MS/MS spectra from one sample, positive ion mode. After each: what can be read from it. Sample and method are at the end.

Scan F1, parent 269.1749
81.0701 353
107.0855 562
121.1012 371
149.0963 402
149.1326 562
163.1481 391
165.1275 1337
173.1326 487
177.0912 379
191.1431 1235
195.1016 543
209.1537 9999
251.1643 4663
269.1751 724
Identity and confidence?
Likely formula C15H24O4 ([M+H]+, ion C15H25O4+). Estimated probability 0.93. Eluted at 488 s.
Fragment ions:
107.0855: C8H11+
149.0963: C10H13O+
149.1326: C11H17+
165.1275: C11H17O+
173.1326: C13H17+ loss of C2H8O4
191.1431: C13H19O+ loss of C2H6O3
195.1016: C11H15O3+ loss of C4H10O
209.1537: C13H21O2+ loss of C2H4O2
251.1643: C15H23O3+ loss of H2O
269.1751: C15H25O4+ precursor

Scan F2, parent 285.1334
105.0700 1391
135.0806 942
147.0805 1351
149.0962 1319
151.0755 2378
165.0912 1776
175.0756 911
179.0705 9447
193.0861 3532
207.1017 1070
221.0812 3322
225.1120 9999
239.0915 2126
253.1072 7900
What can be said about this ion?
Likely formula C14H20O6 ([M+H]+, ion C14H21O6+). Estimated probability 0.99. Eluted at 483 s.
Fragment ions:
105.0700: C8H9+
135.0806: C9H11O+
147.0805: C10H11O+
149.0962: C10H13O+
151.0755: C9H11O2+
165.0912: C10H13O2+
175.0756: C11H11O2+
179.0705: C10H11O3+
193.0861: C11H13O3+ loss of C3H8O3
207.1017: C12H15O3+ loss of C2H6O3
221.0812: C12H13O4+ loss of C2H8O2
225.1120: C12H17O4+ loss of C2H4O2
239.0915: C12H15O5+ loss of C2H6O
253.1072: C13H17O5+ loss of CH4O

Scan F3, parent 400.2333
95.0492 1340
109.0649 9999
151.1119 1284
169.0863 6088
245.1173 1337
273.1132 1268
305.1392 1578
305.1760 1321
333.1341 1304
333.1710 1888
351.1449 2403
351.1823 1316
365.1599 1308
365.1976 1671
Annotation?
Likely formula C20H30O7 ([M+NH4]+, ion C20H34NO7+). Estimated probability 0.97. Eluted at 487 s.
Fragment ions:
95.0492: C6H7O+
109.0649: C7H9O+
151.1119: C10H15O+
169.0863: C9H13O3+
305.1392: C17H21O5+ loss of C3H13NO2

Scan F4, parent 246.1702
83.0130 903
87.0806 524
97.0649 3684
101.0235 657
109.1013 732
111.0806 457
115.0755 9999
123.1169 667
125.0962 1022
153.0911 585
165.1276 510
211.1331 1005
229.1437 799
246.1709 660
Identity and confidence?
Ion formula C12H24NO4+; adduct and structure open. Estimated probability 1.00. Eluted at 483 s.
Fragment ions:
83.0130: C4H3O2+
87.0806: C5H11O+
97.0649: C6H9O+
101.0235: C4H5O3+
109.1013: C8H13+
111.0806: C7H11O+
115.0755: C6H11O2+
123.1169: C9H15+
125.0962: C8H13O+
153.0911: C9H13O2+ loss of C3H11NO2
165.1276: C11H17O+ loss of CH7NO3
211.1331: C12H19O3+ loss of H2O + NH3
229.1437: C12H21O4+ loss of NH3
246.1709: C12H24NO4+ precursor

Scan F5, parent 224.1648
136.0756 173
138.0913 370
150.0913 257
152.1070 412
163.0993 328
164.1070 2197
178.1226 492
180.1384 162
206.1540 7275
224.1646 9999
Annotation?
Likely formula C13H21NO2 ([M+H]+, ion C13H22NO2+). Estimated probability 0.86. Eluted at 485 s.
Fragment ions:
138.0913: C8H12NO+ loss of C5H10O
152.1070: C9H14NO+ loss of C4H8O
164.1070: C10H14NO+ loss of C3H8O
178.1226: C11H16NO+ loss of C2H6O
206.1540: C13H20NO+ loss of H2O
224.1646: C13H22NO2+ precursor

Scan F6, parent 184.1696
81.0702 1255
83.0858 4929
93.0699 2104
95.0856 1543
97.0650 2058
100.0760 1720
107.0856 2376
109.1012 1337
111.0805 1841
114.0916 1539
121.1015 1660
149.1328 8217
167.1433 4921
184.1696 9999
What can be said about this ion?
Ion formula C11H22NO+; adduct and structure open. Estimated probability 1.00. Eluted at 489 s.
Fragment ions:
81.0702: C6H9+
83.0858: C6H11+
93.0699: C7H9+ loss of C4H13NO
95.0856: C7H11+ loss of C4H11NO
97.0650: C6H9O+ loss of C5H13N
100.0760: C5H10NO+ loss of C6H12
107.0856: C8H11+ loss of C3H11NO
109.1012: C8H13+ loss of C3H9NO
111.0805: C7H11O+ loss of C4H11N
114.0916: C6H12NO+ loss of C5H10
121.1015: C9H13+ loss of C2H9NO
149.1328: C11H17+ loss of H2O + NH3
167.1433: C11H19O+ loss of NH3
184.1696: C11H22NO+ precursor

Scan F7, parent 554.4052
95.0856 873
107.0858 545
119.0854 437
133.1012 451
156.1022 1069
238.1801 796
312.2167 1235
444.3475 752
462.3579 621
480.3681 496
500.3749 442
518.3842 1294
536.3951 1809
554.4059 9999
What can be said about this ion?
Likely formula C31H55NO7 ([M+H]+, ion C31H56NO7+). Estimated probability 0.86. Eluted at 474 s.
Fragment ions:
95.0856: C7H11+
107.0858: C8H11+
119.0854: C9H11+
133.1012: C10H13+
156.1022: C8H14NO2+
238.1801: C14H24NO2+
312.2167: C17H30NO4+
444.3475: C28H46NO3+
462.3579: C28H48NO4+ loss of C3H8O3
480.3681: C28H50NO5+ loss of C3H6O2
500.3749: C31H50NO4+ loss of 3 H2O
518.3842: C31H52NO5+ loss of 2 H2O
536.3951: C31H54NO6+ loss of H2O
554.4059: C31H56NO7+ precursor

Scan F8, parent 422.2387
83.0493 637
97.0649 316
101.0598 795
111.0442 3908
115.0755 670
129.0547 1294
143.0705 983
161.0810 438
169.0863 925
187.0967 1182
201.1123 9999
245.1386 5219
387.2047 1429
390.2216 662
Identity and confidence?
Likely formula C19H32O9 ([M+NH4]+, ion C19H36NO9+). Estimated probability 0.98. Eluted at 480 s.
Fragment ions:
83.0493: C5H7O+
101.0598: C5H9O2+
111.0442: C6H7O2+
115.0755: C6H11O2+
129.0547: C6H9O3+
143.0705: C7H11O3+
161.0810: C7H13O4+
169.0863: C9H13O3+
187.0967: C9H15O4+
201.1123: C10H17O4+
245.1386: C12H21O5+

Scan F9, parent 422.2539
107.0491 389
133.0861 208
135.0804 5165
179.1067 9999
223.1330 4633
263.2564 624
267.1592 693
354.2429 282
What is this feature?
Likely formula C23H32O6 ([M+NH4]+, ion C23H36NO6+). Class: Benzene and substituted derivatives. Estimated probability 0.99. Eluted at 487 s.
Fragment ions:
135.0804: C9H11O+
179.1067: C11H15O2+
223.1330: C13H19O3+
267.1592: C15H23O4+
Ranked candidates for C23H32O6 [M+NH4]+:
0.18 CC(C)(c1ccc(OCCOCCO)cc1)c1ccc(OCCOCCO)cc1
0.18 CC(C)(c1ccc(OCCO)cc1)c1ccc(OCCOCCOCCO)cc1 (in silico)
0.64 not listed

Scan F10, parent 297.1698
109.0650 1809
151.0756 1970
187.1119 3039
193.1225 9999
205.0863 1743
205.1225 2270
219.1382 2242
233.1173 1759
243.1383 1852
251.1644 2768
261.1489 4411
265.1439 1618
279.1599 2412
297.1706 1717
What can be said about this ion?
Likely formula C16H24O5 ([M+H]+, ion C16H25O5+). Estimated probability 0.85. Eluted at 484 s.
Fragment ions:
109.0650: C7H9O+
151.0756: C9H11O2+
187.1119: C13H15O+
193.1225: C12H17O2+
205.1225: C13H17O2+ loss of C3H8O3
219.1382: C14H19O2+ loss of C2H6O3
233.1173: C14H17O3+ loss of C2H8O2
243.1383: C16H19O2+ loss of 3 H2O
251.1644: C15H23O3+ loss of CH2O2
261.1489: C16H21O3+ loss of 2 H2O
265.1439: C15H21O4+ loss of CH4O
279.1599: C16H23O4+ loss of H2O
297.1706: C16H25O5+ precursor

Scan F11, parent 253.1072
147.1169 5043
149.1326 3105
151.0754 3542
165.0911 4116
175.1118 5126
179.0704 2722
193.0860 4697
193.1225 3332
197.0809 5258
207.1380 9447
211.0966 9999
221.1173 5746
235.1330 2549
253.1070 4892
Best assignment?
Ion formula C13H17O5+; adduct and structure open. Estimated probability 1.00. Eluted at 468 s.
Fragment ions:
147.1169: C11H15+
151.0754: C9H11O2+
165.0911: C10H13O2+ loss of C3H4O3
175.1118: C12H15O+ loss of CH2O4
179.0704: C10H11O3+ loss of C3H6O2
193.0860: C11H13O3+ loss of C2H4O2
197.0809: C10H13O4+ loss of C3H4O
211.0966: C11H15O4+ loss of C2H2O
253.1070: C13H17O5+ precursor

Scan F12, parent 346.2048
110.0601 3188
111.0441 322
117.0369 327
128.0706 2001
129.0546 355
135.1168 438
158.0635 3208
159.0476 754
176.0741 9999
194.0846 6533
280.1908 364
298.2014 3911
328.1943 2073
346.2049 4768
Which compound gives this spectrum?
Ion formula probably C17H32NO4S+. Estimated probability 0.87. Eluted at 479 s.
Fragment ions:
110.0601: C6H8NO+
128.0706: C6H10NO2+
135.1168: C10H15+
158.0635: C7H12NOS+
159.0476: C7H11O2S+
176.0741: C7H14NO2S+
194.0846: C7H16NO3S+
298.2014: C16H28NO4+ loss of CH4S
328.1943: C17H30NO3S+ loss of H2O
346.2049: C17H32NO4S+ precursor

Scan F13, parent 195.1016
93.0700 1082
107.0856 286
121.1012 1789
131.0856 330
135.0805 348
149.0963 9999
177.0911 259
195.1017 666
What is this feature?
Ion formula C11H15O3+; adduct and structure open. Estimated probability 1.00. Eluted at 469 s.
Fragment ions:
93.0700: C7H9+
121.1012: C9H13+ loss of C2H2O3
149.0963: C10H13O+ loss of CH2O2
195.1017: C11H15O3+ precursor

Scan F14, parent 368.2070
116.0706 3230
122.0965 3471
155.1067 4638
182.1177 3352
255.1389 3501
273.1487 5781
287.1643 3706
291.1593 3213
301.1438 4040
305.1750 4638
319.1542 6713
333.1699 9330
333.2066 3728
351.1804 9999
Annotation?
Ion formula C19H30NO6+; adduct and structure open. Estimated probability 1.00. Eluted at 487 s.
Fragment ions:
155.1067: C9H15O2+
182.1177: C10H16NO2+
255.1389: C17H19O2+
273.1487: C17H21O3+ loss of C2H9NO3
287.1643: C18H23O3+ loss of CH7NO3
291.1593: C17H23O4+ loss of C2H7NO2
301.1438: C18H21O4+ loss of CH9NO2
305.1750: C18H25O4+ loss of CH5NO2
319.1542: C18H23O5+ loss of CH7NO
333.1699: C19H25O5+ loss of H2O + NH3
351.1804: C19H27O6+ loss of NH3

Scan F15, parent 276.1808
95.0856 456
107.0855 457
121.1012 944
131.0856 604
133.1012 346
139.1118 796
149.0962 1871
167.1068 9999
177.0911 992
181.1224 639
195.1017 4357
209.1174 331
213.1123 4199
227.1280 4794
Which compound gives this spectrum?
Likely formula C13H22O5 ([M+NH4]+, ion C13H26NO5+). Estimated probability 1.00. Eluted at 486 s.
Fragment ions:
95.0856: C7H11+
107.0855: C8H11+
121.1012: C9H13+
131.0856: C10H11+
139.1118: C9H15O+
149.0962: C10H13O+
167.1068: C10H15O2+
177.0911: C11H13O2+ loss of C2H13NO3
181.1224: C11H17O2+ loss of C2H9NO3
195.1017: C11H15O3+ loss of C2H11NO2
213.1123: C11H17O4+ loss of C2H9NO
227.1280: C12H19O4+ loss of CH7NO
Ranked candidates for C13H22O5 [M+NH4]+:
0.43 dimethyl 4-oxoundecanedioate, COC(=O)CCCCCCC(=O)CCC(=O)OC
0.09 dimethyl 6-oxoundecanedioate, COC(=O)CCCCC(=O)CCCCC(=O)OC
0.06 dimethyl 5-oxoundecanedioate, COC(=O)CCCCCC(=O)CCCC(=O)OC
0.06 dimethyl 2-(4-oxobutyl)heptanedioate, COC(=O)CCCCC(CCCC=O)C(=O)OC
0.36 not listed

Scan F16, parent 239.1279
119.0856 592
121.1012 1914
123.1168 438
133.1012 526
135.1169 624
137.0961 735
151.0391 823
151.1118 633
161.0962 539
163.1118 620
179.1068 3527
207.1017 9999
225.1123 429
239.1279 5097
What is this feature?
Ion formula C13H19O4+; adduct and structure open. Estimated probability 1.00. Eluted at 474 s.
Fragment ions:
119.0856: C9H11+
121.1012: C9H13+
123.1168: C9H15+
133.1012: C10H13+
135.1169: C10H15+
137.0961: C9H13O+
151.0391: C8H7O3+ loss of C5H12O
151.1118: C10H15O+ loss of C3H4O3
161.0962: C11H13O+ loss of C2H6O3
163.1118: C11H15O+ loss of C2H4O3
179.1068: C11H15O2+ loss of C2H4O2
207.1017: C12H15O3+ loss of CH4O
225.1123: C12H17O4+ loss of CH2
239.1279: C13H19O4+ precursor

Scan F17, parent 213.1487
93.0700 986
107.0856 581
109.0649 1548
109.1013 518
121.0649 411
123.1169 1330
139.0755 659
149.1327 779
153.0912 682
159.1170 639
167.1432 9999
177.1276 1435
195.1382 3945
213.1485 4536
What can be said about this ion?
Likely formula C12H20O3 ([M+H]+, ion C12H21O3+). Estimated probability 0.95. Eluted at 477 s.
Fragment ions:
93.0700: C7H9+
107.0856: C8H11+
109.0649: C7H9O+
109.1013: C8H13+
123.1169: C9H15+ loss of C3H6O3
139.0755: C8H11O2+ loss of C4H10O
149.1327: C11H17+ loss of CH2O2 + H2O
153.0912: C9H13O2+ loss of C3H8O
159.1170: C12H15+ loss of 3 H2O
167.1432: C11H19O+ loss of CH2O2
177.1276: C12H17O+ loss of 2 H2O
195.1382: C12H19O2+ loss of H2O
213.1485: C12H21O3+ precursor

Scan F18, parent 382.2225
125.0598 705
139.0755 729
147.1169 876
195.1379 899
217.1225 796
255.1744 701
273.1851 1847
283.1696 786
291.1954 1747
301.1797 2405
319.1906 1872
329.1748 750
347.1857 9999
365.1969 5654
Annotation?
Likely formula C20H28O6 ([M+NH4]+, ion C20H32NO6+). Estimated probability 1.00. Eluted at 475 s.
Fragment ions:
125.0598: C7H9O2+
139.0755: C8H11O2+
147.1169: C11H15+
195.1379: C12H19O2+
217.1225: C14H17O2+
255.1744: C18H23O+
273.1851: C18H25O2+
283.1696: C19H23O2+ loss of CH9NO4
291.1954: C18H27O3+ loss of C2H5NO3
301.1797: C19H25O3+ loss of CH7NO3
319.1906: C19H27O4+ loss of CH5NO2
329.1748: C20H25O4+ loss of 2 H2O + NH3
347.1857: C20H27O5+ loss of H2O + NH3
365.1969: C20H29O6+ loss of NH3

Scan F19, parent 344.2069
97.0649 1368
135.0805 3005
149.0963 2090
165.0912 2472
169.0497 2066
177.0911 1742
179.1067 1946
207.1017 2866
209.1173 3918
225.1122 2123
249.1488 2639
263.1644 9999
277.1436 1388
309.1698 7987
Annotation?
Likely formula C17H26O6 ([M+NH4]+, ion C17H30NO6+). Estimated probability 0.98. Eluted at 475 s.
Fragment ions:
97.0649: C6H9O+
135.0805: C9H11O+
149.0963: C10H13O+
165.0912: C10H13O2+
169.0497: C8H9O4+
177.0911: C11H13O2+
179.1067: C11H15O2+
209.1173: C12H17O3+
225.1122: C12H17O4+
249.1488: C15H21O3+ loss of C2H9NO3
263.1644: C16H23O3+ loss of CH7NO3
277.1436: C16H21O4+ loss of CH9NO2
309.1698: C17H25O5+ loss of H2O + NH3

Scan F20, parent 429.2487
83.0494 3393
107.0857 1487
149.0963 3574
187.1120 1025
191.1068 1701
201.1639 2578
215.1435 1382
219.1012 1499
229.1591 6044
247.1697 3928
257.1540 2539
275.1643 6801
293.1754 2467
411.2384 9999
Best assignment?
Ion formula C22H37O8+; adduct and structure open. Estimated probability 0.99. Eluted at 476 s.
Fragment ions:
83.0494: C5H7O+
107.0857: C8H11+
149.0963: C10H13O+
187.1120: C13H15O+
191.1068: C12H15O2+
201.1639: C15H21+
215.1435: C15H19O+
219.1012: C13H15O3+
229.1591: C16H21O+
247.1697: C16H23O2+
293.1754: C17H25O4+
411.2384: C22H35O7+ loss of H2O

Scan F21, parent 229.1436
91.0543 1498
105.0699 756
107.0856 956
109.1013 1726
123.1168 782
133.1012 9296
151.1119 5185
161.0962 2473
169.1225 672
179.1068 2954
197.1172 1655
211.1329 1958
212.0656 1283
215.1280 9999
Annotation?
Ion formula C12H21O4+; adduct and structure open. Estimated probability 1.00. Eluted at 472 s.
Fragment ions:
91.0543: C7H7+
105.0699: C8H9+
107.0856: C8H11+
109.1013: C8H13+
123.1168: C9H15+
133.1012: C10H13+ loss of C2H8O4
151.1119: C10H15O+ loss of C2H6O3
161.0962: C11H13O+ loss of CH8O3
169.1225: C10H17O2+ loss of C2H4O2
179.1068: C11H15O2+ loss of CH6O2
197.1172: C11H17O3+ loss of CH4O
211.1329: C12H19O3+ loss of H2O
215.1280: C11H19O4+ loss of CH2

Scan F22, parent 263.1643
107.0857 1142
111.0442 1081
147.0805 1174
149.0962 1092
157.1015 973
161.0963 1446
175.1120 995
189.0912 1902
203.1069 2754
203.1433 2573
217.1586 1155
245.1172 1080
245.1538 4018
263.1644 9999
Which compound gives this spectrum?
Level 3: related to the [M+H]+ ion of parthenolide, C=C1C(=O)OC2C1CCC(C)=CCCC1(C)OC21, with +CH2 (+14.0157 Da). Formula C16H22O3, [M+H]+. The scaffold is a hypothesis. Eluted at 484 s.
Fragment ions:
107.0857: C8H11+
147.0805: C10H11O+
157.1015: C12H13+
161.0963: C11H13O+
175.1120: C12H15O+ loss of C4H8O2
189.0912: C12H13O2+ loss of C4H10O
203.1069: C13H15O2+ loss of C3H8O
203.1433: C14H19O+ loss of C2H4O2
217.1586: C15H21O+ loss of CH2O2
245.1538: C16H21O2+ loss of H2O
263.1644: C16H23O3+ precursor

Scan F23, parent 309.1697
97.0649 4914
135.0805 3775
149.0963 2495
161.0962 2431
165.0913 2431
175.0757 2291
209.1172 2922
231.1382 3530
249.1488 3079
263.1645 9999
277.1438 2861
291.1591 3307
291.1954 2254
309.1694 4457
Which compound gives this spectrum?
Ion formula C17H25O5+; adduct and structure open. Estimated probability 1.00. Possibly an in-source product of F19. Eluted at 475 s.
Fragment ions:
97.0649: C6H9O+
135.0805: C9H11O+
149.0963: C10H13O+
161.0962: C11H13O+
165.0913: C10H13O2+
175.0757: C11H11O2+
209.1172: C12H17O3+
231.1382: C15H19O2+ loss of C2H6O3
249.1488: C15H21O3+ loss of C2H4O2
263.1645: C16H23O3+ loss of CH2O2
277.1438: C16H21O4+ loss of CH4O
291.1591: C17H23O4+ loss of H2O
309.1694: C17H25O5+ precursor

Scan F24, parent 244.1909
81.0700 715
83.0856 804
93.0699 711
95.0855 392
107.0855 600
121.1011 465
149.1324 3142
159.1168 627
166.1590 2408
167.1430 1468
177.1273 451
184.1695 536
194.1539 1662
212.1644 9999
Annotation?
Likely formula C13H25NO3 ([M+H]+, ion C13H26NO3+). Class: Fatty Acyls. Estimated probability 1.00. Eluted at 487 s.
Fragment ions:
81.0700: C6H9+
83.0856: C6H11+
93.0699: C7H9+
107.0855: C8H11+
121.1011: C9H13+
149.1324: C11H17+ loss of C2H9NO3
159.1168: C12H15+ loss of CH11NO3
166.1590: C11H20N+ loss of C2H6O3
167.1430: C11H19O+ loss of C2H7NO2
177.1273: C12H17O+ loss of CH9NO2
184.1695: C11H22NO+ loss of C2H4O2
194.1539: C12H20NO+ loss of CH6O2
212.1644: C12H22NO2+ loss of CH4O

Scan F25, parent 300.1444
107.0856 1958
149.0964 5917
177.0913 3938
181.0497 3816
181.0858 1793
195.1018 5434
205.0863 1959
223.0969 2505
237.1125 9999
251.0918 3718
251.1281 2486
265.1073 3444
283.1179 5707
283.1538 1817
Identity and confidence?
Likely formula C14H18O6 ([M+NH4]+, ion C14H22NO6+). Estimated probability 0.99. Eluted at 480 s.
Fragment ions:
107.0856: C8H11+
149.0964: C10H13O+
177.0913: C11H13O2+
181.0497: C9H9O4+
181.0858: C10H13O3+
195.1018: C11H15O3+
205.0863: C12H13O3+ loss of C2H9NO3
223.0969: C12H15O4+ loss of C2H7NO2
237.1125: C13H17O4+ loss of CH5NO2
251.0918: C13H15O5+ loss of CH7NO
265.1073: C14H17O5+ loss of H2O + NH3
283.1179: C14H19O6+ loss of NH3

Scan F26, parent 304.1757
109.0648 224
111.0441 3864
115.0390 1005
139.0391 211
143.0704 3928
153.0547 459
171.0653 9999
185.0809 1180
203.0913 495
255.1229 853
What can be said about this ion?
Likely formula C14H22O6 ([M+NH4]+, ion C14H26NO6+). Estimated probability 0.99. Eluted at 473 s.
Fragment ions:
111.0441: C6H7O2+
115.0390: C5H7O3+
143.0704: C7H11O3+
153.0547: C8H9O3+
171.0653: C8H11O4+
185.0809: C9H13O4+
203.0913: C9H15O5+
255.1229: C13H19O5+ loss of CH7NO

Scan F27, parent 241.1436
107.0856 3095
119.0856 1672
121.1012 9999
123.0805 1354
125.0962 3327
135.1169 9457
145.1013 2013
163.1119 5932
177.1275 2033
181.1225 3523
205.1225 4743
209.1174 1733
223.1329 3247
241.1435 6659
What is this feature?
Likely formula C13H20O4 ([M+H]+, ion C13H21O4+). Estimated probability 0.96. Eluted at 480 s.
Fragment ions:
107.0856: C8H11+
119.0856: C9H11+
121.1012: C9H13+
123.0805: C8H11O+
125.0962: C8H13O+
135.1169: C10H15+
145.1013: C11H13+ loss of C2H8O4
163.1119: C11H15O+ loss of C2H6O3
177.1275: C12H17O+ loss of CH2O2 + H2O
181.1225: C11H17O2+ loss of C2H4O2
205.1225: C13H17O2+ loss of 2 H2O
209.1174: C12H17O3+ loss of CH4O
223.1329: C13H19O3+ loss of H2O
241.1435: C13H21O4+ precursor

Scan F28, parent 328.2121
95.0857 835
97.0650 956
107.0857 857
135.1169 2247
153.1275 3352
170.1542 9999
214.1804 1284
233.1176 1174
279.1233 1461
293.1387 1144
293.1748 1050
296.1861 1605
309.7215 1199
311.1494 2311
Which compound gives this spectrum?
Ion formula C17H30NO5+; adduct and structure open. Estimated probability 1.00. Eluted at 477 s.
Fragment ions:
95.0857: C7H11+
97.0650: C6H9O+
107.0857: C8H11+
135.1169: C10H15+
153.1275: C10H17O+
170.1542: C10H20NO+
214.1804: C12H24NO2+
233.1176: C14H17O3+ loss of C3H13NO2
293.1748: C17H25O4+ loss of H2O + NH3
296.1861: C16H26NO4+ loss of CH4O

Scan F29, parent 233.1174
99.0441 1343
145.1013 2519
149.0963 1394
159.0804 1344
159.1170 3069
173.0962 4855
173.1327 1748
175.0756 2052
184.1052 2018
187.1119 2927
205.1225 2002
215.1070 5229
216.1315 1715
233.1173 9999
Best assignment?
Ion formula C14H17O3+; adduct and structure open. Estimated probability 1.00. Eluted at 468 s.
Fragment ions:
99.0441: C5H7O2+
145.1013: C11H13+ loss of C3H4O3
149.0963: C10H13O+ loss of C4H4O2
159.0804: C11H11O+ loss of C3H6O2
159.1170: C12H15+ loss of C2H2O3
173.0962: C12H13O+ loss of C2H4O2
175.0756: C11H11O2+ loss of C3H6O
187.1119: C13H15O+ loss of CH2O2
205.1225: C13H17O2+ loss of CO
215.1070: C14H15O2+ loss of H2O
233.1173: C14H17O3+ precursor

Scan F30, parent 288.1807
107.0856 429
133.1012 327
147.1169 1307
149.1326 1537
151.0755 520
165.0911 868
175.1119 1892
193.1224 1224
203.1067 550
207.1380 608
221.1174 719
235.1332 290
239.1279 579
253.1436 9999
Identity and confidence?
Ion formula C14H26NO5+; adduct and structure open. Estimated probability 1.00. Eluted at 467 s.
Fragment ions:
107.0856: C8H11+
147.1169: C11H15+
149.1326: C11H17+
151.0755: C9H11O2+
175.1119: C12H15O+
193.1224: C12H17O2+ loss of C2H9NO3
203.1067: C13H15O2+ loss of CH11NO3
207.1380: C13H19O2+ loss of CH7NO3
221.1174: C13H17O3+ loss of CH9NO2
239.1279: C13H19O4+ loss of CH7NO
253.1436: C14H21O4+ loss of H2O + NH3

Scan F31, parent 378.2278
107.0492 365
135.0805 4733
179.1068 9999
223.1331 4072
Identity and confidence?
Ion formula C21H32NO5+; adduct and structure open. Class: Benzene and substituted derivatives. Estimated probability 1.00. Eluted at 482 s.
Fragment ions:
135.0805: C9H11O+
179.1068: C11H15O2+
223.1331: C13H19O3+

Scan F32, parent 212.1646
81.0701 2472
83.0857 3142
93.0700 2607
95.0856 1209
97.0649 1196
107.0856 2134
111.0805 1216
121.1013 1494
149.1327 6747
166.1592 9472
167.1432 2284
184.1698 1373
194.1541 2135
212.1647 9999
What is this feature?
Ion formula C12H22NO2+; adduct and structure open. Estimated probability 1.00. Eluted at 488 s.
Fragment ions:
81.0701: C6H9+
83.0857: C6H11+
93.0700: C7H9+
95.0856: C7H11+
97.0649: C6H9O+
107.0856: C8H11+
111.0805: C7H11O+
121.1013: C9H13+ loss of C3H9NO2
149.1327: C11H17+ loss of CH5NO2
166.1592: C11H20N+ loss of CH2O2
167.1432: C11H19O+ loss of CH3NO
184.1698: C11H22NO+ loss of CO
194.1541: C12H20NO+ loss of H2O
212.1647: C12H22NO2+ precursor

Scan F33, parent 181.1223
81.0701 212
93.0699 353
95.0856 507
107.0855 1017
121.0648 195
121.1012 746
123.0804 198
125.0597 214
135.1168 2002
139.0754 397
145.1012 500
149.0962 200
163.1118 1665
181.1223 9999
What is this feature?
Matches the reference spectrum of Dihydroactinidiolide. Formula C11H16O2, ion [M+H]+, structure CC1(C)CCCC2(C)OC(=O)C=C12. Compound class: Benzofurans. Eluted at 467 s.
Fragment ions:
81.0701: C6H9+
93.0699: C7H9+ loss of C4H8O2
95.0856: C7H11+ loss of C4H6O2
107.0855: C8H11+ loss of C3H6O2
121.0648: C8H9O+ loss of C3H8O
121.1012: C9H13+ loss of C2H4O2
123.0804: C8H11O+ loss of C3H6O
125.0597: C7H9O2+ loss of C4H8
135.1168: C10H15+ loss of CH2O2
139.0754: C8H11O2+ loss of C3H6
145.1012: C11H13+ loss of 2 H2O
163.1118: C11H15O+ loss of H2O
181.1223: C11H17O2+ precursor

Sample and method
Source given for the study: Ocean Environmental Samples
Instrument: Q Exactive
This injection: method: Q Exactive LC-MS
Project: 220420 PlumesBlooms EnvMetabOrbi
Keywords: Ocean
Repository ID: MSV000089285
